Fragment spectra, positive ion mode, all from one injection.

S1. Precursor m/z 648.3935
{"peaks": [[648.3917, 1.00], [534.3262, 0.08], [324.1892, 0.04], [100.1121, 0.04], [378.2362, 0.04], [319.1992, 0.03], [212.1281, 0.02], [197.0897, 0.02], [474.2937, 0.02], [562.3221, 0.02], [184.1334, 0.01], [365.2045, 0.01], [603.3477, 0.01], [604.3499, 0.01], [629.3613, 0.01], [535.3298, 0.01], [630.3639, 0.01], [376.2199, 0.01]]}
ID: Likely formula C31H55N5O8 ([M+Na]+, ion C31H55N5NaO8+). Class: Peptidomimetics. Retention 276 s.
Assigned peaks: 100.1121 = C6H14N+ | 184.1334 = C10H18NO2+ | 197.0897 = C7H14N2NaO3+ | 212.1281 = C11H18NO3+ | 319.1992 = C16H28N2NaO3+ | 534.3262 = C25H45N5NaO6+ | 603.3477 = C30H50N3NaO8+• | 648.3917 = C31H55N5NaO8+ precursor

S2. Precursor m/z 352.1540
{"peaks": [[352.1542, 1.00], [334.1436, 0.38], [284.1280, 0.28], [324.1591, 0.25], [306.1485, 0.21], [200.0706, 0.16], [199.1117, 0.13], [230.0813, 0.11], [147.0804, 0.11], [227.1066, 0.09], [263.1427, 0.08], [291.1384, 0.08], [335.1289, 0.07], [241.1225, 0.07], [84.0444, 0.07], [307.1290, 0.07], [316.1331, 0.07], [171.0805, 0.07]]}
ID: Ion formula C21H22NO4+; adduct and structure open. Retention 276 s.
Assigned peaks: 84.0444 = C4H6NO+ | 147.0804 = C10H11O+ | 171.0805 = C12H11O+ | 199.1117 = C14H15O+ | 200.0706 = C12H10NO2+ | 227.1066 = C15H15O2+ | 230.0813 = C13H12NO3+ | 241.1225 = C16H17O2+ | 263.1427 = C19H19O+ loss of C2H3NO3 | 284.1280 = C17H18NO3+ loss of C4H4O | 291.1384 = C20H19O2+ loss of CH3NO2 | 306.1485 = C20H20NO2+ loss of CH2O2 | 316.1331 = C21H18NO2+ loss of 2 H2O | 324.1591 = C20H22NO3+ loss of CO | 334.1436 = C21H20NO3+ loss of H2O | 335.1289 = C21H19O4+ loss of NH3 | 352.1542 = C21H22NO4+ precursor

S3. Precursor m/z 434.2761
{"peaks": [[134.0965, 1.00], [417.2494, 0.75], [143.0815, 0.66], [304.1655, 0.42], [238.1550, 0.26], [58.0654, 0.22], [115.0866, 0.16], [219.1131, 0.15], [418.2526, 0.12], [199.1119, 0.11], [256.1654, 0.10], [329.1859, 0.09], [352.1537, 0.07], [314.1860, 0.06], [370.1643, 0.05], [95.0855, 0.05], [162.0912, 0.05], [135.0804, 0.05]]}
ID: Likely formula C22H32N4O4 ([M+NH4]+, ion C22H36N5O4+). Retention 277 s.
Assigned peaks: 58.0654 = C3H8N+ | 95.0855 = C7H11+ | 115.0866 = C5H11N2O+ | 134.0965 = C9H12N+ | 135.0804 = C9H11O+ | 143.0815 = C6H11N2O2+ | 162.0912 = C10H12NO+ | 199.1119 = C14H15O+ | 219.1131 = C12H15N2O2+ | 238.1550 = C12H20N3O2+ | 256.1654 = C12H22N3O3+ | 304.1655 = C16H22N3O3+ | 314.1860 = C18H24N3O2+ | 329.1859 = C19H25N2O3+ | 417.2494 = C22H33N4O4+ loss of NH3

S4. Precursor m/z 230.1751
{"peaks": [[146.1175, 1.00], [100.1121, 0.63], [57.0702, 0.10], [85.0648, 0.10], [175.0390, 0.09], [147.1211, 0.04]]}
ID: Likely formula C12H23NO3 ([M+H]+, ion C12H24NO3+). Class: Carboxylic acids and derivatives. Retention 277 s.
Assigned peaks: 57.0702 = C4H9+ | 85.0648 = C5H9O+ | 100.1121 = C6H14N+ | 146.1175 = C7H16NO2+ loss of C5H8O

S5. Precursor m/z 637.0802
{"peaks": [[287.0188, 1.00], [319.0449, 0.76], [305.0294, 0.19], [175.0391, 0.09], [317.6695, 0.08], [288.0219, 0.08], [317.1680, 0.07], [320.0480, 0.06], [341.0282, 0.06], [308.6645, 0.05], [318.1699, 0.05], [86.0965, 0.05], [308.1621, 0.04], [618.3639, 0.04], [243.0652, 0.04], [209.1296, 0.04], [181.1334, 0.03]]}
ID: Unassigned. Retention 278 s.

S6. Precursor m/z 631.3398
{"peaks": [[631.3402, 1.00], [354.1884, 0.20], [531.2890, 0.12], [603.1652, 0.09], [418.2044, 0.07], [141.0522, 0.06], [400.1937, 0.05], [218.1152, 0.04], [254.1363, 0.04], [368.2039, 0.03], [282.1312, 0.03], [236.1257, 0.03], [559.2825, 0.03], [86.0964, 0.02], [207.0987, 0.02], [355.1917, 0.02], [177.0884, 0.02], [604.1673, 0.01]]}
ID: Unassigned. Retention 281 s.

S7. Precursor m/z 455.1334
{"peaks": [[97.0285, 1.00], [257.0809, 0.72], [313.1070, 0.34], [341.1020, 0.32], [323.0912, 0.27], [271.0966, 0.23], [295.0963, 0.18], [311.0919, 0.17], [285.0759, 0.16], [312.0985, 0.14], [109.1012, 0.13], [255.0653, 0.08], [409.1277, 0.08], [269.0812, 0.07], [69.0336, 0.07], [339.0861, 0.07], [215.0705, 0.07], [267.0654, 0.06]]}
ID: Ion formula C24H23O9+; adduct and structure open. Retention 284 s.
Assigned peaks: 69.0336 = C4H5O+ | 97.0285 = C5H5O2+ | 109.1012 = C8H13+ | 215.0705 = C13H11O3+ | 255.0653 = C15H11O4+ | 257.0809 = C15H13O4+ | 267.0654 = C16H11O4+ | 269.0812 = C16H13O4+ | 271.0966 = C16H15O4+ | 285.0759 = C16H13O5+ | 295.0963 = C18H15O4+ | 311.0919 = C18H15O5+ | 312.0985 = C18H16O5+• | 313.1070 = C18H17O5+ | 323.0912 = C19H15O5+ | 339.0861 = C19H15O6+ | 341.1020 = C19H17O6+ | 409.1277 = C23H21O7+ loss of CH2O2

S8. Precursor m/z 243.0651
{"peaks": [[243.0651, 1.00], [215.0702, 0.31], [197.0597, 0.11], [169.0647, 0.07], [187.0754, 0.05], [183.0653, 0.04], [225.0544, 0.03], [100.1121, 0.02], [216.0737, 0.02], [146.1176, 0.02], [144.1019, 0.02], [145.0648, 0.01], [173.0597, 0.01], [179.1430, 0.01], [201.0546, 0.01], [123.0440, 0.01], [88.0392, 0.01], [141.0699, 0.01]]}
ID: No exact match. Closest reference: 1,5-dihydroxyanthraquinone, O=C1c2cccc(O)c2C(=O)c2cccc(O)c21 ([M+H]+ 241.0495), shifted by +2.0157 (+H2). That gives C14H10O4 ([M+H]+). The scaffold is a hypothesis. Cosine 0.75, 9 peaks. Retention 284 s.
Assigned peaks: 123.0440 = C7H7O2+ | 141.0699 = C11H9+ | 169.0647 = C12H9O+ loss of C2H2O3 | 187.0754 = C12H11O2+ loss of C2O2 | 197.0597 = C13H9O2+ loss of CH2O2 | 201.0546 = C12H9O3+ loss of C2H2O | 215.0702 = C13H11O3+ loss of CO | 225.0544 = C14H9O3+ loss of H2O | 243.0651 = C14H11O4+ precursor

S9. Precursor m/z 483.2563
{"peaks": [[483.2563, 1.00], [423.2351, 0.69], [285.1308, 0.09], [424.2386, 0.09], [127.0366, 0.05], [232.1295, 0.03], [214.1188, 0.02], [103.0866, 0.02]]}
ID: Likely formula C23H40O9 ([M+Na]+, ion C23H40NaO9+). Class: Prenol lipids. Retention 285 s.
Assigned peaks: 127.0366 = C4H8NaO3+ | 285.1308 = C12H22NaO6+ | 423.2351 = C21H36NaO7+ loss of C2H4O2 | 483.2563 = C23H40NaO9+ precursor

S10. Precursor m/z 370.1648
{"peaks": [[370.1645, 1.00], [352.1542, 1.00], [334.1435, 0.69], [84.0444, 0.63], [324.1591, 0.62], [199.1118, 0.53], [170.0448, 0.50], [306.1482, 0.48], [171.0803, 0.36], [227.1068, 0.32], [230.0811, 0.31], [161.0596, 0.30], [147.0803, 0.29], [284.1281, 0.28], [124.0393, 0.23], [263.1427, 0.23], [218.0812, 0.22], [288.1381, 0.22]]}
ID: Ion formula C21H24NO5+; adduct and structure open. Retention 286 s.
Assigned peaks: 84.0444 = C4H6NO+ | 124.0393 = C6H6NO2+ | 147.0803 = C10H11O+ | 161.0596 = C10H9O2+ | 170.0448 = C7H8NO4+ | 171.0803 = C12H11O+ | 199.1118 = C14H15O+ | 218.0812 = C12H12NO3+ | 227.1068 = C15H15O2+ | 230.0811 = C13H12NO3+ | 263.1427 = C19H19O+ | 284.1281 = C17H18NO3+ loss of C4H6O2 | 288.1381 = C20H18NO+ loss of CH6O4 | 306.1482 = C20H20NO2+ loss of CH2O2 + H2O | 324.1591 = C20H22NO3+ loss of CH2O2 | 334.1435 = C21H20NO3+ loss of 2 H2O | 352.1542 = C21H22NO4+ loss of H2O | 370.1645 = C21H24NO5+ precursor

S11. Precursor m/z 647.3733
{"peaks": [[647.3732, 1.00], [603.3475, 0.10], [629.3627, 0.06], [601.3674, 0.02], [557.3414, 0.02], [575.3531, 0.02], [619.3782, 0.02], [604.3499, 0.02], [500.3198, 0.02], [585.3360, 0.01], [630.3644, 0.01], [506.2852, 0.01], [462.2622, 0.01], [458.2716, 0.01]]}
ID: Likely formula C30H52N6O8 ([M+Na]+, ion C30H52N6NaO8+). Retention 286 s.
Assigned peaks: 458.2716 = C21H41NNaO8+ | 557.3414 = C27H46N6NaO5+ loss of C3H6O3 | 585.3360 = C28H46N6NaO6+ loss of C2H6O2 | 601.3674 = C29H50N6NaO6+ loss of CH2O2 | 619.3782 = C29H52N6NaO7+ loss of CO | 629.3627 = C30H50N6NaO7+ loss of H2O | 647.3732 = C30H52N6NaO8+ precursor

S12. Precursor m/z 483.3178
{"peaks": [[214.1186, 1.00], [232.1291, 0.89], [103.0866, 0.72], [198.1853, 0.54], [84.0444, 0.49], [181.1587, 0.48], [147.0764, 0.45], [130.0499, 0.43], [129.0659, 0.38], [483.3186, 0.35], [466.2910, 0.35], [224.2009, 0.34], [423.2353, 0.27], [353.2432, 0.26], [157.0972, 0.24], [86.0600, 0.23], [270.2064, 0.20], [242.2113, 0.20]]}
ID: Likely formula C24H42N4O6 ([M+H]+, ion C24H43N4O6+). Class: Peptidomimetics. Retention 287 s.
Assigned peaks: 84.0444 = C4H6NO+ | 86.0600 = C4H8NO+ | 103.0866 = C4H11N2O+ | 129.0659 = C5H9N2O2+ | 130.0499 = C5H8NO3+ | 147.0764 = C5H11N2O3+ | 157.0972 = C7H13N2O2+ | 181.1587 = C12H21O+ | 198.1853 = C12H24NO+ | 214.1186 = C9H16N3O3+ | 224.2009 = C14H26NO+ | 232.1291 = C9H18N3O4+ | 242.2113 = C14H28NO2+ | 270.2064 = C15H28NO3+ | 353.2432 = C19H33N2O4+ | 423.2353 = C21H33N3O6+• | 466.2910 = C24H40N3O6+ loss of NH3 | 483.3186 = C24H43N4O6+ precursor

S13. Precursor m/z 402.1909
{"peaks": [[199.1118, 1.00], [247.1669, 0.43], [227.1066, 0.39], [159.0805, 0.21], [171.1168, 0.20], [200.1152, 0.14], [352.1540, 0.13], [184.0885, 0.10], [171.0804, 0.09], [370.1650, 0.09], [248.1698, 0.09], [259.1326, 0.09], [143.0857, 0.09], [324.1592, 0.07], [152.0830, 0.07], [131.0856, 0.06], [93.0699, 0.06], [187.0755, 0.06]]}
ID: Likely formula C22H27NO6 ([M+H]+, ion C22H28NO6+). Retention 289 s.
Ranked candidates for C22H27NO6 [M+H]+: Lucilactaene, CC=C(C=C(C)C=CC=CC=C(C)C(=O)C1C(O)=NC2(O)CCOC12)C(=O)OC 0.32 | CC=C(C=C(C)C=CC=CC=C(C)C(=O)C12OC1C(CCO)NC2=O)C(=O)OC 0.15 | other 0.53
Assigned peaks: 93.0699 = C7H9+ | 131.0856 = C10H11+ | 143.0857 = C11H11+ | 159.0805 = C11H11O+ | 171.0804 = C12H11O+ | 171.1168 = C13H15+ | 187.0755 = C12H11O2+ | 199.1118 = C14H15O+ | 227.1066 = C15H15O2+ | 259.1326 = C16H19O3+ | 324.1592 = C20H22NO3+ loss of C2H6O3 | 352.1540 = C21H22NO4+ loss of CH6O2 | 370.1650 = C21H24NO5+ loss of CH4O

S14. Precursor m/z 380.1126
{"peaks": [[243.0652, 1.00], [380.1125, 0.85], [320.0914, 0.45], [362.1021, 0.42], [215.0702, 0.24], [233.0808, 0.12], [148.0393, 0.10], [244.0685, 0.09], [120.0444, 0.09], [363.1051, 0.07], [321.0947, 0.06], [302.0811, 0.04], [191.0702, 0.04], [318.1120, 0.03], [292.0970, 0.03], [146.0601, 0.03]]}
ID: Likely formula C21H17NO6 ([M+H]+, ion C21H18NO6+). Retention 291 s.
Assigned peaks: 120.0444 = C7H6NO+ | 148.0393 = C8H6NO2+ | 215.0702 = C13H11O3+ | 233.0808 = C13H13O4+ | 243.0652 = C14H11O4+ | 302.0811 = C19H12NO3+ loss of C2H6O3 | 320.0914 = C19H14NO4+ loss of C2H4O2 | 362.1021 = C21H16NO5+ loss of H2O | 380.1125 = C21H18NO6+ precursor

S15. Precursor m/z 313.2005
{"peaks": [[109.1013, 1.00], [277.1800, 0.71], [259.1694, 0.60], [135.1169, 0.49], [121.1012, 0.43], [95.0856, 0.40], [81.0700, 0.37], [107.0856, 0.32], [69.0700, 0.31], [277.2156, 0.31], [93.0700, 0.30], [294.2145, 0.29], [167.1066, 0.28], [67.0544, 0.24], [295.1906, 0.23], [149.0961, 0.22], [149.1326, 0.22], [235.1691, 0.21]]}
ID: Likely formula C17H28O5 ([M+H]+, ion C17H29O5+). Retention 292 s.
Assigned peaks: 67.0544 = C5H7+ | 69.0700 = C5H9+ | 81.0700 = C6H9+ | 93.0700 = C7H9+ | 95.0856 = C7H11+ | 107.0856 = C8H11+ | 109.1013 = C8H13+ | 121.1012 = C9H13+ | 135.1169 = C10H15+ | 149.0961 = C10H13O+ | 149.1326 = C11H17+ | 167.1066 = C10H15O2+ | 235.1691 = C15H23O2+ loss of C2H6O3 | 259.1694 = C17H23O2+ loss of 3 H2O | 277.1800 = C17H25O3+ loss of 2 H2O | 295.1906 = C17H27O4+ loss of H2O

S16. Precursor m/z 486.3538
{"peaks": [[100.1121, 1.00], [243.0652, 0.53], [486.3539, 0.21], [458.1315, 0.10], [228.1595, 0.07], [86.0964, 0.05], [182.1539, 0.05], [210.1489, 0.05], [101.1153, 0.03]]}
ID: Unassigned. Retention 295 s.

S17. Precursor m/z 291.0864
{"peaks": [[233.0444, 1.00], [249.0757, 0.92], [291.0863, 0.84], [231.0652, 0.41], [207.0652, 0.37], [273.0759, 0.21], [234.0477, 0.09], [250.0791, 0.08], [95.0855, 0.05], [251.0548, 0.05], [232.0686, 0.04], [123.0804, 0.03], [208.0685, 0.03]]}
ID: Fonsecin, C15H14O6, [M+H]+, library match (level 2). SMILES COc1cc(O)cc2cc3c(c(O)c12)C(=O)CC(C)(O)O3. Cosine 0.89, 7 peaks. Retention 297 s.
Assigned peaks: 207.0652 = C11H11O4+ loss of C4H4O2 | 231.0652 = C13H11O4+ loss of C2H4O2 | 233.0444 = C12H9O5+ loss of C3H6O | 249.0757 = C13H13O5+ loss of C2H2O | 251.0548 = C12H11O6+ loss of C3H4 | 273.0759 = C15H13O5+ loss of H2O | 291.0863 = C15H15O6+ precursor

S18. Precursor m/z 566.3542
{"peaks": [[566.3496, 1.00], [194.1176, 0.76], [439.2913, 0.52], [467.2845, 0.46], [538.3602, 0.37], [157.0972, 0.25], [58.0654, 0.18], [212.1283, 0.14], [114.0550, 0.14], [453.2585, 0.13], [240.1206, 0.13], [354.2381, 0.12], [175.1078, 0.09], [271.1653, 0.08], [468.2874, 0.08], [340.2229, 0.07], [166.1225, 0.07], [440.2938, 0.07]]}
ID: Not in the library, but it fragments like 3-L-Valinedestruxin B (CCC(C)C1NC(=O)C2CCCN2C(=O)C(CC(C)C)OC(=O)CCNC(=O)C(C)N(C)C(=O)C(C(C)C)NC1=O) offset by -14.0157 = -CH2. Formula C28H47N5O7, [M+H]+. Likely change: one CH2 fewer (demethylated form or lower homolog). The formula is firmer than the structure. Retention 297 s.
Assigned peaks: 58.0654 = C3H8N+ | 114.0550 = C5H8NO2+ | 157.0972 = C7H13N2O2+ | 175.1078 = C7H15N2O3+ | 194.1176 = C11H16NO2+ | 212.1283 = C11H18NO3+ | 271.1653 = C13H23N2O4+ | 340.2229 = C17H30N3O4+ | 354.2381 = C18H32N3O4+ | 439.2913 = C22H39N4O5+ | 467.2845 = C23H39N4O6+ loss of C5H9NO | 538.3602 = C27H48N5O6+ loss of CO | 566.3496 = C28H48N5O7+ precursor

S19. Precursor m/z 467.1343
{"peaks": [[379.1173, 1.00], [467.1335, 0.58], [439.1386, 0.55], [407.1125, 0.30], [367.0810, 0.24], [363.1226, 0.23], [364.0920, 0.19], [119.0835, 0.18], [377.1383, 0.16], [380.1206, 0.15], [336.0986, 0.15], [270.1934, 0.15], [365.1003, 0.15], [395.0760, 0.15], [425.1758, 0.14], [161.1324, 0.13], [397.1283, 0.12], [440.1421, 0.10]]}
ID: Ion formula C25H23O9+; adduct and structure open. Retention 298 s.
Assigned peaks: 336.0986 = C20H16O5+• | 363.1226 = C22H19O5+ | 367.0810 = C20H15O7+ | 377.1383 = C23H21O5+ loss of C2H2O4 | 379.1173 = C22H19O6+ loss of C3H4O3 | 395.0760 = C21H15O8+ loss of C4H8O | 397.1283 = C22H21O7+ loss of C3H2O2 | 407.1125 = C23H19O7+ loss of C2H4O2 | 439.1386 = C24H23O8+ loss of CO | 467.1335 = C25H23O9+ precursor

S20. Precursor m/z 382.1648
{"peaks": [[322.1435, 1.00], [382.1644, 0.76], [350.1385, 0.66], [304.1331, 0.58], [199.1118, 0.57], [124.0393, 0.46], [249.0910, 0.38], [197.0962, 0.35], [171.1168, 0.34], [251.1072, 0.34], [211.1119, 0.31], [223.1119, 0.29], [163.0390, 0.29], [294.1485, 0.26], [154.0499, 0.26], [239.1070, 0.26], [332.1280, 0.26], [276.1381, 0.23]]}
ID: Ion formula C22H24NO5+; adduct and structure open. Retention 298 s.
Assigned peaks: 124.0393 = C6H6NO2+ | 154.0499 = C7H8NO3+ | 163.0390 = C9H7O3+ | 171.1168 = C13H15+ | 197.0962 = C14H13O+ | 199.1118 = C14H15O+ | 211.1119 = C15H15O+ | 223.1119 = C16H15O+ | 239.1070 = C16H15O2+ | 249.0910 = C17H13O2+ | 251.1072 = C17H15O2+ | 276.1381 = C19H18NO+ | 294.1485 = C19H20NO2+ loss of C3H4O3 | 304.1331 = C20H18NO2+ loss of C2H6O3 | 322.1435 = C20H20NO3+ loss of C2H4O2 | 332.1280 = C21H18NO3+ loss of CH6O2 | 350.1385 = C21H20NO4+ loss of CH4O | 382.1644 = C22H24NO5+ precursor

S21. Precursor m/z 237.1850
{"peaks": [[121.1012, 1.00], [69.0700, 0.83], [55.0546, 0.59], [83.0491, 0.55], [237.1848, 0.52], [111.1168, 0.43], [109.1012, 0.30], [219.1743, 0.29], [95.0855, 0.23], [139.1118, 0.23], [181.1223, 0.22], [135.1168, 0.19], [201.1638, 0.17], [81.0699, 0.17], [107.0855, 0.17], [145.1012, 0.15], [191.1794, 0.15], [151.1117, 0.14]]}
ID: Ion formula C15H25O2+; adduct and structure open. Retention 299 s.
Assigned peaks: 55.0546 = C4H7+ | 69.0700 = C5H9+ | 81.0699 = C6H9+ | 83.0491 = C5H7O+ | 95.0855 = C7H11+ | 107.0855 = C8H11+ | 109.1012 = C8H13+ | 111.1168 = C8H15+ | 121.1012 = C9H13+ | 135.1168 = C10H15+ | 139.1118 = C9H15O+ loss of C6H10O | 151.1117 = C10H15O+ loss of C5H10O | 181.1223 = C11H17O2+ loss of C4H8 | 191.1794 = C14H23+ loss of CH2O2 | 201.1638 = C15H21+ loss of 2 H2O | 219.1743 = C15H23O+ loss of H2O | 237.1848 = C15H25O2+ precursor

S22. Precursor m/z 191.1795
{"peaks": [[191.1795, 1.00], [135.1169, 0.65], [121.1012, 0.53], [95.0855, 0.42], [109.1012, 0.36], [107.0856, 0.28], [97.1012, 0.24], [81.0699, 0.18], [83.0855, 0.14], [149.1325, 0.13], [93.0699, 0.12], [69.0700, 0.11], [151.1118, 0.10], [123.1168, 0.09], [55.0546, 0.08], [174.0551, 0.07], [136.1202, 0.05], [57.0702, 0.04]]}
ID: Ion formula C14H23+; adduct and structure open. Retention 299 s.
Assigned peaks: 55.0546 = C4H7+ | 57.0702 = C4H9+ | 69.0700 = C5H9+ | 81.0699 = C6H9+ | 83.0855 = C6H11+ | 93.0699 = C7H9+ loss of C7H14 | 95.0855 = C7H11+ loss of C7H12 | 97.1012 = C7H13+ loss of C7H10 | 107.0856 = C8H11+ loss of C6H12 | 109.1012 = C8H13+ loss of C6H10 | 121.1012 = C9H13+ loss of C5H10 | 123.1168 = C9H15+ loss of C5H8 | 135.1169 = C10H15+ loss of C4H8 | 149.1325 = C11H17+ loss of C3H6 | 191.1795 = C14H23+ precursor

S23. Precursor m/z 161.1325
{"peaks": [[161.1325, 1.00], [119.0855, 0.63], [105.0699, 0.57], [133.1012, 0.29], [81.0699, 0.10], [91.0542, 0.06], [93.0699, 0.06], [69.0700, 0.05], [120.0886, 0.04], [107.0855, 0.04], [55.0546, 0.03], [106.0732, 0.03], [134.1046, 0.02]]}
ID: Ion formula C12H17+; adduct and structure open. Retention 300 s.
Assigned peaks: 55.0546 = C4H7+ | 69.0700 = C5H9+ loss of C7H8 | 81.0699 = C6H9+ loss of C6H8 | 91.0542 = C7H7+ loss of C5H10 | 93.0699 = C7H9+ loss of C5H8 | 105.0699 = C8H9+ loss of C4H8 | 107.0855 = C8H11+ loss of C4H6 | 119.0855 = C9H11+ loss of C3H6 | 133.1012 = C10H13+ loss of C2H4 | 161.1325 = C12H17+ precursor

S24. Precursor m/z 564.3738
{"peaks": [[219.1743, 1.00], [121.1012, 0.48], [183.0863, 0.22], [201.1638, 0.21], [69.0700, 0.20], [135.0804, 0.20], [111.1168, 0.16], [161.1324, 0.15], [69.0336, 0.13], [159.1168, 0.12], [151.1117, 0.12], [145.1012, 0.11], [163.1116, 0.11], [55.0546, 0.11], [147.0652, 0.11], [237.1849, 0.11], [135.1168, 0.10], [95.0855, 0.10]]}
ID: Likely formula C28H50O10 ([M+NH4]+, ion C28H54NO10+). Class: Prenol lipids. Retention 300 s.
Assigned peaks: 55.0546 = C4H7+ | 69.0336 = C4H5O+ | 69.0700 = C5H9+ | 95.0855 = C7H11+ | 111.1168 = C8H15+ | 121.1012 = C9H13+ | 135.0804 = C9H11O+ | 135.1168 = C10H15+ | 145.1012 = C11H13+ | 147.0652 = C6H11O4+ | 151.1117 = C10H15O+ | 159.1168 = C12H15+ | 161.1324 = C12H17+ | 163.1116 = C11H15O+ | 183.0863 = C6H15O6+ | 201.1638 = C15H21+ | 219.1743 = C15H23O+ | 237.1849 = C15H25O2+

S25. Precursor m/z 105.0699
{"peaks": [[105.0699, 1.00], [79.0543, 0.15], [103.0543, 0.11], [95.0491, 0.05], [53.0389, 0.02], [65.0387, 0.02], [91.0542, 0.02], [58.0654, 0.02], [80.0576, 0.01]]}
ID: Ion formula C8H9+; adduct and structure open. Retention 300 s.
Assigned peaks: 53.0389 = C4H5+ loss of C4H4 | 65.0387 = C5H5+ loss of C3H4 | 79.0543 = C6H7+ loss of C2H2 | 91.0542 = C7H7+ loss of CH2 | 105.0699 = C8H9+ precursor

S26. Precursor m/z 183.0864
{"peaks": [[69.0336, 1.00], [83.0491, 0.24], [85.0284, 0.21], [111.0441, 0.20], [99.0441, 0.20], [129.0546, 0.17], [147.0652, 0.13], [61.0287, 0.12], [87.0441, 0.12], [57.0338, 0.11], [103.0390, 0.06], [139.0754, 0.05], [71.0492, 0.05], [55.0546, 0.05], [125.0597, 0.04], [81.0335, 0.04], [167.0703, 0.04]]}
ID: Tentative: Mannitol (C6H14O6, [M+H]+), OCC(O)C(O)C(O)C(O)CO, or a close isomer. Belongs to Organic oxygen compounds > Organooxygen compounds. Co-elutes with S24, which gives this ion as a fragment: possibly formed in the source. Retention 301 s.
Assigned peaks: 55.0546 = C4H7+ | 57.0338 = C3H5O+ | 61.0287 = C2H5O2+ | 69.0336 = C4H5O+ | 71.0492 = C4H7O+ | 81.0335 = C5H5O+ | 83.0491 = C5H7O+ | 85.0284 = C4H5O2+ loss of C2H10O4 | 87.0441 = C4H7O2+ loss of C2H8O4 | 99.0441 = C5H7O2+ loss of CH8O4 | 103.0390 = C4H7O3+ loss of C2H8O3 | 111.0441 = C6H7O2+ loss of H8O4 | 129.0546 = C6H9O3+ loss of 3 H2O | 147.0652 = C6H11O4+ loss of 2 H2O

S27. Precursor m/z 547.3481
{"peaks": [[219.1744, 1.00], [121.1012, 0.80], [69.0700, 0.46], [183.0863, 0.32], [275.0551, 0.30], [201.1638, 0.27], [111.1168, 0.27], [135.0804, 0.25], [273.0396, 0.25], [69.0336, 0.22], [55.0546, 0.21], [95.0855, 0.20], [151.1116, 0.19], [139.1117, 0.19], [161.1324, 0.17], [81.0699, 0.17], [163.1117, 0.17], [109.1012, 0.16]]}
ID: Likely formula C28H50O10 ([M+H]+, ion C28H51O10+). Class: Prenol lipids. Retention 301 s.
Assigned peaks: 55.0546 = C4H7+ | 69.0336 = C4H5O+ | 69.0700 = C5H9+ | 81.0699 = C6H9+ | 95.0855 = C7H11+ | 109.1012 = C8H13+ | 111.1168 = C8H15+ | 121.1012 = C9H13+ | 135.0804 = C9H11O+ | 139.1117 = C9H15O+ | 151.1116 = C10H15O+ | 161.1324 = C12H17+ | 163.1117 = C11H15O+ | 183.0863 = C6H15O6+ | 201.1638 = C15H21+ | 219.1744 = C15H23O+

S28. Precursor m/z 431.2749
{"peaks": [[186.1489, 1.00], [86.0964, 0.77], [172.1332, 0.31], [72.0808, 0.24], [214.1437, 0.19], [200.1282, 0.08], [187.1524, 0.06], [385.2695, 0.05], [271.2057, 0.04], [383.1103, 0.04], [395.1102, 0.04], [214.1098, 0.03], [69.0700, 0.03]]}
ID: Likely formula C21H38N2O7 ([M+H]+, ion C21H39N2O7+). Retention 302 s.
Assigned peaks: 72.0808 = C4H10N+ | 86.0964 = C5H12N+ | 172.1332 = C9H18NO2+ | 186.1489 = C10H20NO2+ | 200.1282 = C10H18NO3+ | 214.1437 = C11H20NO3+ | 271.2057 = C19H27O+ | 385.2695 = C20H37N2O5+ loss of CH2O2

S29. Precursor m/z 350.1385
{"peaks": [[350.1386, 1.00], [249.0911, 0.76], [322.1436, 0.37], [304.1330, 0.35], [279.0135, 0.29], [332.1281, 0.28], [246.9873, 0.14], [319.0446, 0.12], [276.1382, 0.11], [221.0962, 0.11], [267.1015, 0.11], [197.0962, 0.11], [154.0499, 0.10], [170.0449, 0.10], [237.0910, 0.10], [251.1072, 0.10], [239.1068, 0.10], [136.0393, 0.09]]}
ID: Ion formula C21H20NO4+; adduct and structure open. Retention 302 s.
Assigned peaks: 136.0393 = C7H6NO2+ | 154.0499 = C7H8NO3+ | 170.0449 = C7H8NO4+ | 197.0962 = C14H13O+ | 221.0962 = C16H13O+ | 237.0910 = C16H13O2+ | 239.1068 = C16H15O2+ | 249.0911 = C17H13O2+ | 251.1072 = C17H15O2+ loss of C4H5NO2 | 267.1015 = C17H15O3+ loss of C4H5NO | 276.1382 = C19H18NO+ loss of C2H2O3 | 304.1330 = C20H18NO2+ loss of CH2O2 | 322.1436 = C20H20NO3+ loss of CO | 332.1281 = C21H18NO3+ loss of H2O | 350.1386 = C21H20NO4+ precursor

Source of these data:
Organism or sample type: Alternaria
Acquired on: Q Exactive
Study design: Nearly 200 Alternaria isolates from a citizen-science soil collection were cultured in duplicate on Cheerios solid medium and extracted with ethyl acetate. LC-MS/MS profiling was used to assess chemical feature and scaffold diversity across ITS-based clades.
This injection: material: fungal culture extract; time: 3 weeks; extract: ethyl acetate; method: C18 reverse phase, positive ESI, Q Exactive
Dataset: Chemical and Genetic Fungal Diversity
Tags: LCMS, ALTERNARIA
